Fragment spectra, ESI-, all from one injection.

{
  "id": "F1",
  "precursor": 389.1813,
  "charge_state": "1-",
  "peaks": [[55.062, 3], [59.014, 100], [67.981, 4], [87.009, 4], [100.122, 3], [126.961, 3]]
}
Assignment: Ion formula C18H29O9-; adduct and structure open. (p = 0.95). Retention time: 15.6 min. CE 30.
Peak formulas, by exact mass: 59.014: C2H3O2-; 87.009: C3H3O3-

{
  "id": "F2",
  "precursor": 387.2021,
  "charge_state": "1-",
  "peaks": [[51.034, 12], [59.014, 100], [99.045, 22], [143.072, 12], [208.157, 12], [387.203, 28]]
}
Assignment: Ion formula C19H31O8-; adduct and structure open. (p = 0.93). Retention time: 15.6 min. CE 30.
Peak formulas, by exact mass: 59.014: C2H3O2-; 99.045: C5H7O2-; 143.072: C7H11O3-; 387.203: precursor

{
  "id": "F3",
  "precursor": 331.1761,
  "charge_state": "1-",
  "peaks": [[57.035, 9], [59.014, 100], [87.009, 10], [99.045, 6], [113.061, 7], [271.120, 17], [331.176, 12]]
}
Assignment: Ion formula C16H27O7-; adduct and structure open. (p = 0.98). Retention time: 15.7 min. CE 30.
Peak formulas, by exact mass: 57.035: C3H5O-; 59.014: C2H3O2-; 87.009: C3H3O3-; 99.045: C5H7O2-; 113.061: C6H9O2-; 271.120: C13H19O6- (C3H8O lost); 331.176: precursor

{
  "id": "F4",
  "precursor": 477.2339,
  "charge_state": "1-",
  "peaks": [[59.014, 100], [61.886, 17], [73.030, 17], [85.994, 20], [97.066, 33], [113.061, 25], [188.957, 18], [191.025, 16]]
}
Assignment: Ion formula C22H37O11-; adduct and structure open. (p = 0.96). Retention time: 15.7 min. CE 30.
Peak formulas, by exact mass: 59.014: C2H3O2-; 73.030: C3H5O2-; 97.066: C6H9O-; 113.061: C6H9O2-

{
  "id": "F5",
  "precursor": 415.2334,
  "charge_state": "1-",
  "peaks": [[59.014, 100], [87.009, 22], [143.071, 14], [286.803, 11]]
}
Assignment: Ion formula C21H35O8-; adduct and structure open. (p = 0.98). Retention time: 15.7 min. CE 30.
Peak formulas, by exact mass: 59.014: C2H3O2-; 87.009: C3H3O3-; 143.071: C7H11O3-

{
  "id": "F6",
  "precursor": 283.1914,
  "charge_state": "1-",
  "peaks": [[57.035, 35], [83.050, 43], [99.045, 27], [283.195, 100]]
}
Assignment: Ion formula C16H27O4-; adduct and structure open. (p = 0.99). Retention time: 15.7 min. CE 30.
Peak formulas, by exact mass: 57.035: C3H5O-; 83.050: C5H7O-; 99.045: C5H7O2- (C11H20O2 lost)

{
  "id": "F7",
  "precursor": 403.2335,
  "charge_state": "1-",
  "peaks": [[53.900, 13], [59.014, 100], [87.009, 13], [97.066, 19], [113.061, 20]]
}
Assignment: Ion formula C20H35O8-; adduct and structure open. (p = 0.98). Retention time: 15.7 min. CE 30.
Peak formulas, by exact mass: 59.014: C2H3O2-; 87.009: C3H3O3-; 97.066: C6H9O-; 113.061: C6H9O2-

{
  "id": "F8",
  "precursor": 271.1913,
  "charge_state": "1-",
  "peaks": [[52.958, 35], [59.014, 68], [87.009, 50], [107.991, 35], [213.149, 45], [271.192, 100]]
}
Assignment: Ion formula C15H27O4-; adduct and structure open. (p = 0.98). Retention time: 15.7 min. CE 30.
Peak formulas, by exact mass: 59.014: C2H3O2-; 87.009: C3H3O3- (C12H24O lost); 213.149: C12H21O3- (C3H6O lost); 271.192: precursor

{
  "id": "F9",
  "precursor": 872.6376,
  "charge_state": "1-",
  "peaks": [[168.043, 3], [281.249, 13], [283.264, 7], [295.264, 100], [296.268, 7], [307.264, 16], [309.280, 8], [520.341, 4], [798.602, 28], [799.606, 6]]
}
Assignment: Lipid: PC 19:1_19:1 (C46H88NO8P, [M+CH3COO]-). Retention time: 15.7 min. CE 30.
Peak formulas, by exact mass: 281.249: C18H33O2-; 283.264: C18H35O2-; 295.264: C19H35O2-; 307.264: C20H35O2-; 309.280: C20H37O2-; 520.341: C26H51NO7P-; 798.602: C45H85NO8P- (C3H6O2 lost)

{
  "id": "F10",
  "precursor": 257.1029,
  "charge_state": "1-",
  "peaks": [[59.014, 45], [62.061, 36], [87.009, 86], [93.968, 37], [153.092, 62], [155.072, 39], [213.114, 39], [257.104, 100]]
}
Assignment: Ion formula C12H17O6-; adduct and structure open. (p = 0.97). Retention time: 15.7 min. CE 30.
Peak formulas, by exact mass: 59.014: C2H3O2- (C10H14O4 lost); 87.009: C3H3O3- (C9H14O3 lost); 153.092: C9H13O2- (C3H4O4 lost); 155.072: C8H11O3- (C4H6O3 lost); 213.114: C11H17O4- (CO2 lost); 257.104: precursor

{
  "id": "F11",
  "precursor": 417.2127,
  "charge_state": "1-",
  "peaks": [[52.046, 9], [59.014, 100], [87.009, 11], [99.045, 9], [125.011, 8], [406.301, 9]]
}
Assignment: Ion formula C20H33O9-; adduct and structure open. (p = 0.97). Retention time: 15.7 min. CE 30.
Peak formulas, by exact mass: 59.014: C2H3O2-; 87.009: C3H3O3-; 99.045: C5H7O2-

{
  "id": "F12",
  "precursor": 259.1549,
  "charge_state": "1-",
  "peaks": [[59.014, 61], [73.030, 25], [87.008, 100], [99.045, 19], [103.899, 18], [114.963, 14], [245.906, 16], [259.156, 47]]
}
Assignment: Ion formula C13H23O5-; adduct and structure open. (p = 0.99). Retention time: 15.7 min. CE 30.
Peak formulas, by exact mass: 59.014: C2H3O2-; 73.030: C3H5O2- (C10H18O3 lost); 87.008: C3H3O3- (C10H20O2 lost); 99.045: C5H7O2- (C8H16O3 lost); 259.156: precursor

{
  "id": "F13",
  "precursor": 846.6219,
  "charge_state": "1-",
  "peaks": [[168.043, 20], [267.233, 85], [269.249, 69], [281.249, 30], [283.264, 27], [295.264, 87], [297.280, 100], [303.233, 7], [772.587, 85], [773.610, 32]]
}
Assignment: [M+CH3COO]- of PC 36:1, C44H86NO8P (rule-based lipid annotation). Retention time: 15.7 min. CE 30.
Peak formulas, by exact mass: 168.043: C4H11NO4P-; 267.233: C17H31O2-; 269.249: C17H33O2-; 281.249: C18H33O2-; 283.264: C18H35O2-; 295.264: C19H35O2-; 297.280: C19H37O2-; 303.233: C20H31O2-; 772.587: C43H83NO8P- (C3H6O2 lost)

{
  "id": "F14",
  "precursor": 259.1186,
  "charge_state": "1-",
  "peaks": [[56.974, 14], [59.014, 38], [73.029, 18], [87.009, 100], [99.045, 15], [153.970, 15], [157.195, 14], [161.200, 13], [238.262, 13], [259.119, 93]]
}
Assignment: Ion formula C12H19O6-; adduct and structure open. May be an in-source fragment. (p = 0.99). Retention time: 15.7 min. CE 30.
Peak formulas, by exact mass: 59.014: C2H3O2-; 73.029: C3H5O2- (C9H14O4 lost); 87.009: C3H3O3- (C9H16O3 lost); 99.045: C5H7O2- (C7H12O4 lost); 259.119: precursor

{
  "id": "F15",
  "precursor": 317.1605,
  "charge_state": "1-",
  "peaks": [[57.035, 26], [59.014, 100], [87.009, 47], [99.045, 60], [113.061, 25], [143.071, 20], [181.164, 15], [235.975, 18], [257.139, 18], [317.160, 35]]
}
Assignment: Ion formula C15H25O7-; adduct and structure open. (p = 0.92). Retention time: 15.7 min. CE 30.
Peak formulas, by exact mass: 57.035: C3H5O-; 59.014: C2H3O2-; 87.009: C3H3O3-; 99.045: C5H7O2-; 113.061: C6H9O2-; 143.071: C7H11O3- (C8H14O4 lost); 257.139: C13H21O5- (C2H4O2 lost); 317.160: precursor

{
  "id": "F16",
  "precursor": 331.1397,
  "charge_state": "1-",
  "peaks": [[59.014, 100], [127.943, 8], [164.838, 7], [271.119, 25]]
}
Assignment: Ion formula C15H23O8-; adduct and structure open. (p = 0.98). Retention time: 15.7 min. CE 30.
Peak formulas, by exact mass: 59.014: C2H3O2-; 271.119: C13H19O6- (C2H4O2 lost)

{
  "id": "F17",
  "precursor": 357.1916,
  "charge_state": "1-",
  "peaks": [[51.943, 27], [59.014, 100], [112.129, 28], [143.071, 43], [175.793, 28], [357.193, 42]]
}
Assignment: Ion formula C18H29O7-; adduct and structure open. (p = 0.91). Retention time: 15.7 min. CE 30.
Peak formulas, by exact mass: 59.014: C2H3O2-; 143.071: C7H11O3-; 357.193: precursor

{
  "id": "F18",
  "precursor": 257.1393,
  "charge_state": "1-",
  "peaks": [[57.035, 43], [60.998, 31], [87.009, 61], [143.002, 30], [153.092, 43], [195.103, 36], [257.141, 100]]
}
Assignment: Ion formula C13H21O5-; adduct and structure open. (p = 0.93). Retention time: 15.7 min. CE 30.
Peak formulas, by exact mass: 57.035: C3H5O-; 87.009: C3H3O3- (C10H18O2 lost); 153.092: C9H13O2- (C4H8O3 lost); 195.103: C11H15O3- (C2H6O2 lost); 257.141: precursor

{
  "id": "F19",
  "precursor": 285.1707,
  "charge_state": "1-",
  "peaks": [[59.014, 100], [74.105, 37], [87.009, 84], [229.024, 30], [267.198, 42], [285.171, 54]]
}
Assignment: Ion formula C15H25O5-; adduct and structure open. (p = 0.91). Retention time: 15.7 min. CE 30.
Peak formulas, by exact mass: 59.014: C2H3O2-; 87.009: C3H3O3- (C12H22O2 lost); 285.171: precursor

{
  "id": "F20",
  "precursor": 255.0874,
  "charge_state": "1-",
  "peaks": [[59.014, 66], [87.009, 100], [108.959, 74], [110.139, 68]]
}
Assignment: Ion formula C12H15O6-; adduct and structure open. (p = 0.93). Retention time: 15.7 min. CE 30.
Peak formulas, by exact mass: 59.014: C2H3O2- (C10H12O4 lost); 87.009: C3H3O3- (C9H12O3 lost)

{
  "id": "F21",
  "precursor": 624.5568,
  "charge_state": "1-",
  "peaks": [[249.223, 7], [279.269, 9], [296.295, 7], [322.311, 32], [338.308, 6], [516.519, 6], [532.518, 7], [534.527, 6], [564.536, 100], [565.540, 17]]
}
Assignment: Likely formula C36H71NO3 ([M+CH3COO]-, ion C38H74NO5-). (p = 0.99). Retention time: 15.7 min. CE 30.
Peak formulas, by exact mass: 249.223: C17H29O-; 279.269: C19H35O-; 296.295: C19H38NO-; 322.311: C21H40NO-; 338.308: C21H40NO2-; 534.527: C35H68NO2- (C3H6O3 lost); 564.536: C36H70NO3- (C2H4O2 lost)

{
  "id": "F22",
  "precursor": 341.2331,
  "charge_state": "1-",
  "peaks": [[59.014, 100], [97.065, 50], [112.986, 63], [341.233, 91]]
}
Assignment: Ion formula C19H33O5-; adduct and structure open. (p = 0.97). Retention time: 15.7 min. CE 30.
Peak formulas, by exact mass: 59.014: C2H3O2-; 97.065: C6H9O-; 341.233: precursor

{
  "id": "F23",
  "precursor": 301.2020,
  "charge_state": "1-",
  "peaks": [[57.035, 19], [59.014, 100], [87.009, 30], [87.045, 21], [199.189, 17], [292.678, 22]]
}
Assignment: Ion formula C16H29O5-; adduct and structure open. (p = 0.98). Retention time: 15.7 min. CE 30.
Peak formulas, by exact mass: 57.035: C3H5O-; 59.014: C2H3O2-; 87.009: C3H3O3-; 87.045: C4H7O2-

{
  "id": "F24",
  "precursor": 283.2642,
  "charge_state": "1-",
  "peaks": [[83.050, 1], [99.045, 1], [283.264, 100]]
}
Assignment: Likely formula C18H36O2 ([M-H]-, ion C18H35O2-). Likely class: Fatty Acyls. (p = 0.98). Retention time: 15.7 min. CE 30.
Peak formulas, by exact mass: 83.050: C5H7O-; 99.045: C5H7O2- (C13H28 lost); 283.264: precursor

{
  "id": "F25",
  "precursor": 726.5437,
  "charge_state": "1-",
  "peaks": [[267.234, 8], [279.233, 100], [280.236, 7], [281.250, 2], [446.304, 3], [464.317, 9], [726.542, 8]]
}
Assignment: Likely formula C41H78NO7P ([M-H]-, ion C41H77NO7P-). (p = 1.00). Retention time: 15.7 min. CE 30.
Peak formulas, by exact mass: 267.234: C17H31O2-; 279.233: C18H31O2-; 726.542: precursor

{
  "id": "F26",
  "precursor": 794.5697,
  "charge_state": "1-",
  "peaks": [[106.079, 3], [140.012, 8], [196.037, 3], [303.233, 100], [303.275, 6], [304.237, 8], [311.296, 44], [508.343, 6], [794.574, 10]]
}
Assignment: PE 20:0_20:4, C45H82NO8P, [M-H]-; phosphatidylethanolamine by its class-specific fragments. Retention time: 15.7 min. CE 30.
Peak formulas, by exact mass: 140.012: C2H7NO4P-; 303.233: C20H31O2-; 311.296: C20H39O2-; 794.574: precursor

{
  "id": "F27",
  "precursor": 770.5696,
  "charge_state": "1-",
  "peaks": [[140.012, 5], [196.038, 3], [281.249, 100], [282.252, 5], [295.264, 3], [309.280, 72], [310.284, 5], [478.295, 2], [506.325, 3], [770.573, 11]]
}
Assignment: PE 18:1_20:1, C43H82NO8P, [M-H]-; phosphatidylethanolamine by its class-specific fragments. Retention time: 15.7 min. CE 30.
Peak formulas, by exact mass: 140.012: C2H7NO4P-; 281.249: C18H33O2-; 309.280: C20H37O2-; 770.573: precursor

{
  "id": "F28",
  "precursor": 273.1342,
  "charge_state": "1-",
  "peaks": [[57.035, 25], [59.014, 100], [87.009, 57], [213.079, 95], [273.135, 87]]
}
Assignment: Ion formula C13H21O6-; adduct and structure open. (p = 1.00). Retention time: 15.7 min. CE 30.
Peak formulas, by exact mass: 57.035: C3H5O-; 59.014: C2H3O2-; 87.009: C3H3O3- (C10H18O3 lost); 273.135: precursor

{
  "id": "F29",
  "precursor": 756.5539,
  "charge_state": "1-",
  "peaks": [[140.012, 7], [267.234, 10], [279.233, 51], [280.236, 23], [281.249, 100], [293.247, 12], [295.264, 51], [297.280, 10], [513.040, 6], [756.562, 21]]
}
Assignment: Level 3: PE 18:1_19:1 | C42H80NO8P | [M-H]-. Retention time: 15.7 min. CE 30.
Peak formulas, by exact mass: 140.012: C2H7NO4P-; 267.234: C17H31O2-; 279.233: C18H31O2-; 281.249: C18H33O2-; 295.264: C19H35O2-; 297.280: C19H37O2-; 756.562: precursor

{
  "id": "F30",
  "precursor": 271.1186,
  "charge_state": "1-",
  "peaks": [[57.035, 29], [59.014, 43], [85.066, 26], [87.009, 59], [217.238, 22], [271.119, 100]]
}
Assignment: Tentative composition C13H19O6-. (p = 0.89). Retention time: 15.7 min. CE 30.
Peak formulas, by exact mass: 57.035: C3H5O-; 59.014: C2H3O2-; 85.066: C5H9O- (C8H10O5 lost); 87.009: C3H3O3- (C10H16O3 lost); 271.119: precursor

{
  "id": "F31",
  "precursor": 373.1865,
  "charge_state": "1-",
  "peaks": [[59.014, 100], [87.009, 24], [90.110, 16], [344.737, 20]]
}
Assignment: Ion formula C18H29O8-; adduct and structure open. (p = 0.91). Retention time: 15.7 min. CE 30.
Peak formulas, by exact mass: 59.014: C2H3O2-; 87.009: C3H3O3-

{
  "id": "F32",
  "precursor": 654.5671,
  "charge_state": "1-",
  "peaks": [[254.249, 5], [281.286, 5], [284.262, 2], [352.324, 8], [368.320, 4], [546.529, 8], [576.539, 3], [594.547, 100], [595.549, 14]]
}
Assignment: Ion formula C39H76NO6-; adduct and structure open. (p = 0.99). Retention time: 15.7 min. CE 30.
Peak formulas, by exact mass: 254.249: C16H32NO-; 594.547: C37H72NO4- (C2H4O2 lost)

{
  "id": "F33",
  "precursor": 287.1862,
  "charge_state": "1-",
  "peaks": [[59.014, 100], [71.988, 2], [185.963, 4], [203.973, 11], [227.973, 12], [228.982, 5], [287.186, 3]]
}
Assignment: Ion formula C15H27O5-; adduct and structure open. Another ion of the same compound would help confirm this. (p = 0.92). Retention time: 15.7 min. CE 30.
Peak formulas, by exact mass: 59.014: C2H3O2-; 287.186: precursor

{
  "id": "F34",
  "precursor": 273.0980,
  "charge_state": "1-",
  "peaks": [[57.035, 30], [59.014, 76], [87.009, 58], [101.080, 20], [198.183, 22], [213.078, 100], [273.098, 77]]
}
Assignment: Ion formula C12H17O7-; adduct and structure open. (p = 0.99). Retention time: 15.8 min. CE 30.
Peak formulas, by exact mass: 57.035: C3H5O-; 59.014: C2H3O2-; 87.009: C3H3O3- (C9H14O4 lost); 213.078: C10H13O5- (C2H4O2 lost); 273.098: precursor

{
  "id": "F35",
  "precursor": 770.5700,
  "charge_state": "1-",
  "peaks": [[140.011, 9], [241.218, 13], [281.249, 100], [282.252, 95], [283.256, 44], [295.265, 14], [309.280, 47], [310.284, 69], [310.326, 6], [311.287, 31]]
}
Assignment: [M-H]- of PE 18:1_20:1, C43H82NO8P (rule-based lipid annotation). Retention time: 15.8 min. CE 30.
Peak formulas, by exact mass: 140.011: C2H7NO4P-; 241.218: C15H29O2-; 281.249: C18H33O2-; 295.265: C19H35O2-; 309.280: C20H37O2-

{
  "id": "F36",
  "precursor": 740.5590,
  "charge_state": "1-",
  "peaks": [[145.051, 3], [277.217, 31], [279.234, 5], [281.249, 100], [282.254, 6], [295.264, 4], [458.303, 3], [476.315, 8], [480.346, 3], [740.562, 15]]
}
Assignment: Tentative composition C42H79NO7P-. Retention time: 15.8 min. CE 30.
Peak formulas, by exact mass: 277.217: C18H29O2-; 281.249: C18H33O2-; 476.315: C24H47NO6P-; 740.562: precursor

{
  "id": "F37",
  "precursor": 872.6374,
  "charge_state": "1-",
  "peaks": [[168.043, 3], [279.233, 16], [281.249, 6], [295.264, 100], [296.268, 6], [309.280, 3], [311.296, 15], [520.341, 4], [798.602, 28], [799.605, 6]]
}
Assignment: Level 3: PC 19:1_19:1 | C46H88NO8P | [M+CH3COO]-. Retention time: 15.8 min. CE 30.
Peak formulas, by exact mass: 279.233: C18H31O2-; 281.249: C18H33O2-; 295.264: C19H35O2-; 311.296: C20H39O2-; 520.341: C26H51NO7P-; 798.602: C45H85NO8P- (C3H6O2 lost)

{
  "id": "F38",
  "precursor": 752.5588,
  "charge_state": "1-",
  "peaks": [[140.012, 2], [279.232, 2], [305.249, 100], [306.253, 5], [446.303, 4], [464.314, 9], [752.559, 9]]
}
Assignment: Likely formula C43H80NO7P ([M-H]-, ion C43H79NO7P-). (p = 0.99). Retention time: 15.8 min. CE 30.
Peak formulas, by exact mass: 305.249: C20H33O2-; 464.314: C23H47NO6P-; 752.559: precursor

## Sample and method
Organism: Caenorhabditis elegans
MS platform: Thermo Orbitrap ID-X Tribrid
Preparation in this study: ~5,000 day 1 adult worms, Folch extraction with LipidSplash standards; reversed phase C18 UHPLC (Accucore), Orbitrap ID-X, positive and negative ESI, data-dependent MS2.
Medium: NGM plates with OP50, 51 mM NaCl
Material: whole worms (day 1 adults)
Method: negative mode lipidomics, C18
Time: day 1 adult
Genotype: wild type
Dataset: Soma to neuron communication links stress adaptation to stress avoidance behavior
